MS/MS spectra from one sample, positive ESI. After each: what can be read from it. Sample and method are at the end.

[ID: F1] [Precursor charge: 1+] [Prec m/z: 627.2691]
- mz 268.0969 abund 999 C16H14NO3+
- mz 269.0997 abund 86
- mz 286.1071 abund 514 C16H16NO4+
- mz 313.1308 abund 97
- mz 314.1367 abund 170 C15H22O7+•
Composition C36H39N2O8+; not identified further. Class: Coumarins and derivatives. RT = 227 s.
Possible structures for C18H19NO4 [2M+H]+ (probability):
30% Coumarin 314, CCOC(=O)c1cc2cc3c4c(c2oc1=O)CCCN4CCC3
70% none of these

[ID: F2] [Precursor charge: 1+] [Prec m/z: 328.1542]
- mz 73.0288 abund 111 C3H5O2+
- mz 80.9480 abund 56
- mz 82.9453 abund 45
- mz 89.0600 abund 226
- mz 98.9842 abund 125
- mz 133.0858 abund 61
- mz 268.0966 abund 999 C16H14NO3+ (loss of C3H8O)
- mz 269.0997 abund 108
- mz 282.1111 abund 52
- mz 286.1068 abund 456 C16H16NO4+ (loss of C3H6)
Likely formula C19H21NO4 ([M+H]+, ion C19H22NO4+). RT = 244 s.
Possible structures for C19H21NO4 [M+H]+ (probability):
46% CC(C)OC(=O)c1cc2cc3c4c(c2oc1=O)CCCN4CCC3
3% CCCOC(=O)c1cc2cc3c4c(c2oc1=O)CCCN4CCC3 (in silico)
51% none of these

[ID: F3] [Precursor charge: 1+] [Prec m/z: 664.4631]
- mz 57.0703 abund 473 C4H9+
- mz 87.0443 abund 207 C4H7O2+
- mz 89.0597 abund 999 C4H9O2+
- mz 121.0650 abund 237 C8H9O+
- mz 133.0861 abund 776 C6H13O3+
- mz 147.0811 abund 68 C10H11O+
- mz 165.0913 abund 174 C10H13O2+
- mz 177.1125 abund 167 C8H17O4+
- mz 233.1902 abund 293 C16H25O+
- mz 277.2165 abund 369 C18H29O2+
Likely formula C34H62O11 ([M+NH4]+, ion C34H66NO11+). RT = 267 s.
Possible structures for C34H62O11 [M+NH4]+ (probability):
48% Oxtoxynol-10, CC(C)(C)CC(C)(C)c1ccc(OCCOCCOCCOCCOCCOCCOCCOCCOCCOCCO)cc1
10% CCCCCCCCc1ccc(OCCOCCOCCOCCOCCOCCOCCOCCOCCOCCO)cc1
42% none of these

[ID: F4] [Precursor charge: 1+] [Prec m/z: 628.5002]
- mz 57.0704 abund 283 C4H9+
- mz 71.0859 abund 323 C5H11+
- mz 73.0651 abund 70 C4H9O+
- mz 80.9481 abund 70
- mz 85.1013 abund 112 C6H13+
- mz 87.0442 abund 72 C4H7O2+
- mz 89.0598 abund 999 C4H9O2+
- mz 133.0860 abund 709 C6H13O3+
- mz 177.1124 abund 103 C8H17O4+
- mz 447.3471 abund 82
Likely formula C32H66O10 ([M+NH4]+, ion C32H70NO10+). Class: Organooxygen compounds. RT = 323 s.
Possible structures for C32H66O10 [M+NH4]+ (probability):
50% CCCCCCCCCCCCCCOCCOCCOCCOCCOCCOCCOCCOCCOCCO
50% none of these

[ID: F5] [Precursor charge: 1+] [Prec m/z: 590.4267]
- mz 57.0705 abund 143 C4H9+
- mz 71.0859 abund 409 C5H11+
- mz 85.1011 abund 133 C6H13+
- mz 87.0442 abund 108 C4H7O2+
- mz 89.0599 abund 999
- mz 121.0652 abund 277 C8H9O+
- mz 133.0861 abund 820
- mz 177.1118 abund 140
- mz 247.2057 abund 287 C17H27O+
- mz 291.2310 abund 304
Likely formula C31H56O9 ([M+NH4]+, ion C31H60NO9+). RT = 285 s.
Possible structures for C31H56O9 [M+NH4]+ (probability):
42% CCCCCCCCCc1ccc(OCCOCCOCCOCCOCCOCCOCCOCCO)cc1
7% CCCCCCC(C)(C)c1ccc(OCCOCCOCCOCCOCCOCCOCCOCCO)cc1
3% CCC(C)CCC(CC)c1ccc(OCCOCCOCCOCCOCCOCCOCCOCCO)cc1
48% none of these

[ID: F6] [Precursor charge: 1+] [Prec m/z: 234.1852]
- mz 57.0706 abund 50 C4H9+
- mz 80.9483 abund 34
- mz 105.0335 abund 999 C7H5O+
- mz 215.9026 abund 44
- mz 217.1028 abund 197
- mz 234.1855 abund 991 C15H24NO+ precursor
Composition C15H24NO+; not identified further. Class: Benzene and substituted derivatives. RT = 251 s

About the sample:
MS platform: Q Exactive
Preparation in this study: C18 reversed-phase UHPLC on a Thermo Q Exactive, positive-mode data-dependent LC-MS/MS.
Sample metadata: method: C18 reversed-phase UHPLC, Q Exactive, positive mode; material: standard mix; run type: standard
Data set: EMP 500 Metabolomics
